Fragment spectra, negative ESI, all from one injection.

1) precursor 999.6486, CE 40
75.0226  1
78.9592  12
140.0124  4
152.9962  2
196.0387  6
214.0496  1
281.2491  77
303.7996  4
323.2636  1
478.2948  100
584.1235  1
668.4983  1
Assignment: No confident match or formula. Retention time: 605 s.

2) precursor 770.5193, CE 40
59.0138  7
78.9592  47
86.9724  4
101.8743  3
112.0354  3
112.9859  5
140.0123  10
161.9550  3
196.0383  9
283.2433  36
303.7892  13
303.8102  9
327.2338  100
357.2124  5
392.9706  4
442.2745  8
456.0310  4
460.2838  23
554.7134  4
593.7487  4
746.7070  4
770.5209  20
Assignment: Likely formula C45H74NO7P ([M-H]-, ion C45H73NO7P-). Confidence 0.98. Retention time: 605 s.
Peaks: 59.0138: C2H3O2-; 78.9592: O3P-; 140.0123: C2H7NO4P-; 196.0383: C5H11NO5P-; 283.2433: C21H31-; 327.2338: C22H31O2-; 442.2745: C23H41NO5P-; 460.2838: C23H43NO6P-; 770.5209: C45H73NO7P- (precursor)

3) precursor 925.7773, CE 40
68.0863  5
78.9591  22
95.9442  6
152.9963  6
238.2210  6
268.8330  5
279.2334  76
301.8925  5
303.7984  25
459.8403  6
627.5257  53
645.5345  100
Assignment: No annotation. Retention time: 605 s.

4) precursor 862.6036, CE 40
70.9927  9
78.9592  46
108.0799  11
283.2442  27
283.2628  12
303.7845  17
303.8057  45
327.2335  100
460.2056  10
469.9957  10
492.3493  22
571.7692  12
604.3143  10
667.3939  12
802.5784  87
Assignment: Likely formula C48H84NO7P ([M+HCOO]-, ion C49H85NO9P-). Confidence 0.92. Retention time: 606 s.
Peaks: 78.9592: O3P-; 283.2442: C21H31-; 327.2335: C22H31O2-; 460.2056: C28H31NO3P-; 492.3493: C32H46NO3-; 802.5784: C47H81NO7P-

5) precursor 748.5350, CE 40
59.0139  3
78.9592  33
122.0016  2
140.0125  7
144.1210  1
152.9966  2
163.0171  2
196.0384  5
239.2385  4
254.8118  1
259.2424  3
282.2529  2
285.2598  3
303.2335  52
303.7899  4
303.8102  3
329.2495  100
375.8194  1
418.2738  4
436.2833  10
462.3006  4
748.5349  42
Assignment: Likely formula C43H76NO7P ([M-H]-, ion C43H75NO7P-). Confidence 0.99. Retention time: 606 s.
Peaks: 78.9592: O3P-; 140.0125: C2H7NO4P-; 196.0384: C5H11NO5P-; 303.2335: C20H31O2-; 329.2495: C22H33O2-; 418.2738: C21H41NO5P-; 436.2833: C21H43NO6P-; 748.5349: C43H75NO7P- (precursor)

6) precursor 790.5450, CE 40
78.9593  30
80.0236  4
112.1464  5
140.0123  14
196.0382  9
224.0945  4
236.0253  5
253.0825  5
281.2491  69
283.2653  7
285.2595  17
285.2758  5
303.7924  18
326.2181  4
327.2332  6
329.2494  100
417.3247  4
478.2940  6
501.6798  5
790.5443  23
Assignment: [M-H]- of PE 18:1_22:5, C45H78NO8P (rule-based lipid annotation). Retention time: 607 s.
Peaks: 78.9593: O3P-; 140.0123: C2H7NO4P-; 196.0382: C5H11NO5P-; 281.2491: C18H33O2-; 283.2653: C18H35O2-; 285.2595: C21H33-; 327.2332: C22H31O2-; 329.2494: C22H33O2-; 478.2940: C23H45NO7P-; 790.5443: C45H77NO8P- (precursor)

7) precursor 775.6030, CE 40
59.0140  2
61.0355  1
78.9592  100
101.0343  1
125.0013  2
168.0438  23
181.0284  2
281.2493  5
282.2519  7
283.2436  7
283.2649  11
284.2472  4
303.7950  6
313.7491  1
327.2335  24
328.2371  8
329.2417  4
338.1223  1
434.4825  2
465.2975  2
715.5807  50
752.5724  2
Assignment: SM 36:1;O2, C41H83N2O6P, [M+HCOO]-; sphingomyelin by its class-specific fragments. Retention time: 607 s.
Peaks: 78.9592: O3P-; 168.0438: C4H11NO4P-; 281.2493: C18H33O2-; 283.2436: C21H31-; 283.2649: C18H35O2-; 327.2335: C22H31O2-; 715.5807: C40H80N2O6P-

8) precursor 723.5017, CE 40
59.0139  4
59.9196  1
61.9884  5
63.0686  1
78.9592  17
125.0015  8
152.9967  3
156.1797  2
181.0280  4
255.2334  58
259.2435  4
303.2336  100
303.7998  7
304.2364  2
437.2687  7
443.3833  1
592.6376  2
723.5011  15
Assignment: Likely formula C41H73O8P ([M-H]-, ion C41H72O8P-). Confidence 0.99. Retention time: 608 s.
Possible structures for C41H73O8P [M-H]- (probability): CCCCCC=CCC=CCC=CCC=CCCCC(=O)OC(COC(=O)CCCCCCCCCCCCCCC)COP(=O)(O)OCC (0.45); CCC=CCC=CCC=CCCCCCCCC(=O)OC(COC(=O)CCCCCCCC=CCCCCCCCC)COP(=O)(O)OCC (0.12); other (0.43)
Peaks: 78.9592: O3P-; 125.0015: C2H6O4P-; 255.2334: C16H31O2-; 303.2336: C20H31O2-; 437.2687: C21H42O7P-; 723.5011: C41H72O8P- (precursor)

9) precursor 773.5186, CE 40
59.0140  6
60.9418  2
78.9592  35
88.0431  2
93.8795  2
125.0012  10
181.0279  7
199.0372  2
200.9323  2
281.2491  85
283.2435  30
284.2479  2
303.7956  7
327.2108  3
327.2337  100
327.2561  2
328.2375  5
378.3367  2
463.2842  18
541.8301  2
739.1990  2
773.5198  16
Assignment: Likely formula C45H75O8P ([M-H]-, ion C45H74O8P-). Confidence 0.97. Retention time: 609 s.
Possible structures for C45H75O8P [M-H]- (probability): CCC=CCC=CCC=CCC=CCC=CCC=CCCC(=O)OC(COC(=O)CCCCCCCC=CCCCCCCCC)COP(=O)(O)OCC (0.27); CCC=CCC=CCC=CCC=CCC=CCC=CCCC(=O)OC(COC(=O)CCCCCCCC=CCCCCCCCCC)COP(=O)(O)OC (0.04); CCC=CCC=CCC=CCC=CCC=CCC=CCCC(=O)OCC(COP(=O)(O)OCC)OC(=O)CCCCCCCC=CCCCCCCCC (in silico) (0.04); CCC=CCC=CCC=CCC=CCC=CCCCC(=O)OC(COC(=O)CCCCCCCCCC=CCC=CCCCCC)COP(=O)(O)OCC (0.04); other (0.61)
Peaks: 59.0140: C2H3O2-; 78.9592: O3P-; 125.0012: C2H6O4P-; 181.0279: C5H10O5P-; 281.2491: C18H33O2-; 283.2435: C21H31-; 327.2337: C22H31O2-; 773.5198: C45H74O8P- (precursor)

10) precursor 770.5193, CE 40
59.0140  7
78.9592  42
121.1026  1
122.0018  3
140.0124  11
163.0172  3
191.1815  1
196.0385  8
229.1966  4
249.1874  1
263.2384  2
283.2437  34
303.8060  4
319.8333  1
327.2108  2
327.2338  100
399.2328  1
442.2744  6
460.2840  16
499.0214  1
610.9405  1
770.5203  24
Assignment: The ion is C45H73NO7P-. Class: Glycerophospholipids. Confidence 1.00. Retention time: 610 s.
Peaks: 59.0140: C2H3O2-; 78.9592: O3P-; 140.0124: C2H7NO4P-; 196.0385: C5H11NO5P-; 229.1966: C17H25-; 283.2437: C21H31-; 327.2338: C22H31O2-; 442.2744: C23H41NO5P-; 460.2840: C23H43NO6P-; 770.5203: C45H73NO7P- (precursor)

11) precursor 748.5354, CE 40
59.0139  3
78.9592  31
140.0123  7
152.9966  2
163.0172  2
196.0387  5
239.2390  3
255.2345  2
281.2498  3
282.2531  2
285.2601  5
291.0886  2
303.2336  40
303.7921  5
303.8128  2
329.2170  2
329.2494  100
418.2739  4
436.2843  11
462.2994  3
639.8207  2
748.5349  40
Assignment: The ion is C43H75NO7P-. Confidence 1.00. Retention time: 610 s.
Peaks: 78.9592: O3P-; 140.0123: C2H7NO4P-; 196.0387: C5H11NO5P-; 285.2601: C21H33-; 303.2336: C20H31O2-; 329.2494: C22H33O2-; 436.2843: C21H43NO6P-; 748.5349: C43H75NO7P- (precursor)

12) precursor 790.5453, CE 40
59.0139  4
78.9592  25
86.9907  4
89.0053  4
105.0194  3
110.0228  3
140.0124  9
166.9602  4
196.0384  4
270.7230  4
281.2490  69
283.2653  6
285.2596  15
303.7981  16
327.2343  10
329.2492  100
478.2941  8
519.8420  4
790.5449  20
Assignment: phosphatidylethanolamine; PE 18:1_22:5; C45H78NO8P; [M-H]-. Chain lengths come from the fragments; sn-positions and double-bond positions are open. Retention time: 610 s.
Peaks: 59.0139: C2H3O2-; 78.9592: O3P-; 140.0124: C2H7NO4P-; 281.2490: C18H33O2-; 283.2653: C18H35O2-; 285.2596: C21H33-; 327.2343: C22H31O2-; 329.2492: C22H33O2-; 478.2941: C23H45NO7P-; 790.5449: C45H77NO8P- (precursor)

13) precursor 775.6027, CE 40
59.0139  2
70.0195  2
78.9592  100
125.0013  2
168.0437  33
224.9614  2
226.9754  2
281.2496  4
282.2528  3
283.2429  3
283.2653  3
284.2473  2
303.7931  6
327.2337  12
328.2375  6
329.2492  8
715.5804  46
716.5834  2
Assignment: Fragments are those of a sphingomyelin. Mass fits SM 36:1;O2, C41H83N2O6P, as [M+HCOO]-. Only the total of carbons and double bonds is known. Retention time: 611 s.
Peaks: 78.9592: O3P-; 168.0437: C4H11NO4P-; 281.2496: C18H33O2-; 327.2337: C22H31O2-; 329.2492: C22H33O2-; 715.5804: C40H80N2O6P-

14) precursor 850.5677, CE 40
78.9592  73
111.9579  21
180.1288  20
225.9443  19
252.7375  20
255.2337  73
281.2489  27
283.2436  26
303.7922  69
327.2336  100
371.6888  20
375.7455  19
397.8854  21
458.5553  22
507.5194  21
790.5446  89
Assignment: phosphatidylcholine; PC 16:0_22:6; C46H80NO8P; [M+HCOO]-. Retention time: 611 s.
Peaks: 78.9592: O3P-; 255.2337: C16H31O2-; 281.2489: C18H33O2-; 283.2436: C21H31-; 327.2336: C22H31O2-; 790.5446: C45H77NO8P-

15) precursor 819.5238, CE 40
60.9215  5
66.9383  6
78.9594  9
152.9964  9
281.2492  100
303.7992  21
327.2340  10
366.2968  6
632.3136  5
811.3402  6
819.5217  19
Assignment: Head-group and chain ions give phosphatidylglycerol (or its isomer BMP): PG 18:1_22:6, C46H77O10P, [M-H]-. Retention time: 612 s.
Peaks: 78.9594: O3P-; 152.9964: C3H6O5P-; 281.2492: C18H33O2-; 327.2340: C22H31O2-; 819.5217: C46H76O10P- (precursor)

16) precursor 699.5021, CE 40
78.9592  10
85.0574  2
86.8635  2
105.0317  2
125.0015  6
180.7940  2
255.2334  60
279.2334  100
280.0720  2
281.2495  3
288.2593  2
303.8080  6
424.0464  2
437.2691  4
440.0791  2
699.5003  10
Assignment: Likely formula C39H73O8P ([M-H]-, ion C39H72O8P-). Class: Glycerophospholipids. Confidence 0.98. Retention time: 613 s.
Possible structures for C39H73O8P [M-H]- (probability): CCCCCC=CCC=CCCCCCCCC(=O)OCC(COP(=O)(O)OCC)OC(=O)CCCCCCCCCCCCCCC (0.30); 1-palmitoyl-2-linoleoyl-glycero-3-phosphoethanol, CCCCCC=CCC=CCCCCCCCC(=O)OC(COC(=O)CCCCCCCCCCCCCCC)COP(=O)(O)OCC (0.29); CCCCC=CCC=CCCCCCCCC(=O)OC(COC(=O)CCCCCCCCCCCCCCCC)COP(=O)(O)OCC (0.06); CCCCCC=CCC=CCCCCCCCC(=O)OC(COC(=O)C(C)CCCCCCCCCCCCC)COP(=O)(O)OCC (0.05); other (0.30)
Peaks: 78.9592: O3P-; 125.0015: C2H6O4P-; 255.2334: C16H31O2-; 279.2334: C18H31O2-; 699.5003: C39H72O8P- (precursor)

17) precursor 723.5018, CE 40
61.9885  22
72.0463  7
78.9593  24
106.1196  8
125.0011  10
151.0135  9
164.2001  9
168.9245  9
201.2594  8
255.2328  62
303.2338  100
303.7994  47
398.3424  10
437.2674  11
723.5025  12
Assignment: The ion is C41H72O8P-. Class: Glycerophospholipids. Confidence 1.00. Retention time: 613 s.
Peaks: 78.9593: O3P-; 125.0011: C2H6O4P-; 255.2328: C16H31O2-; 303.2338: C20H31O2-; 437.2674: C21H42O7P-; 723.5025: C41H72O8P- (precursor)

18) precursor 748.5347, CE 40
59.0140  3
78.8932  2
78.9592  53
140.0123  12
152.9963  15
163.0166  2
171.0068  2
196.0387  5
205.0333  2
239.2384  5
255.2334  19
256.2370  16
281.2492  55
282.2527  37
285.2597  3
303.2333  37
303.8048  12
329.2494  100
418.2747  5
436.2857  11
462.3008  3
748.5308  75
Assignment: The ion is C43H75NO7P-. Confidence 1.00. Retention time: 614 s.
Peaks: 78.9592: O3P-; 140.0123: C2H7NO4P-; 152.9963: C3H6O5P-; 196.0387: C5H11NO5P-; 239.2384: C16H31O-; 255.2334: C16H31O2-; 281.2492: C18H33O2-; 303.2333: C20H31O2-; 329.2494: C22H33O2-; 418.2747: C21H41NO5P-; 436.2857: C21H43NO6P-; 748.5308: C43H75NO7P- (precursor)

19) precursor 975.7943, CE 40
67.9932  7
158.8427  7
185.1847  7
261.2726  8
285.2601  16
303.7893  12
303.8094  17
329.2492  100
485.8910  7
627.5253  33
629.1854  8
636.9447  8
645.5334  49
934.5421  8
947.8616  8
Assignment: Not annotated. Retention time: 614 s.

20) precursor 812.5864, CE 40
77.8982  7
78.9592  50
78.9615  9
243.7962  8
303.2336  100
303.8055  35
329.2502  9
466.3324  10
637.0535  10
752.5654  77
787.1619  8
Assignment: No annotation. Retention time: 615 s.

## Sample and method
Sample origin: Homo sapiens
Instrument: Thermo Q Exactive HF-X Orbitrap
Material: monocytes (cultured cells)
Treatment: untreated control
Method: reversed phase C18, negative mode
Sample: sample source: Cultured cells; chromatography: Reversed phase; ACQUITY UPLC BEH C18 (100 x 2.1mm,1.7um)
Dataset: Lactate activates trained immunity by fueling the tricarboxylic acid cycle and regulating histone lactylation
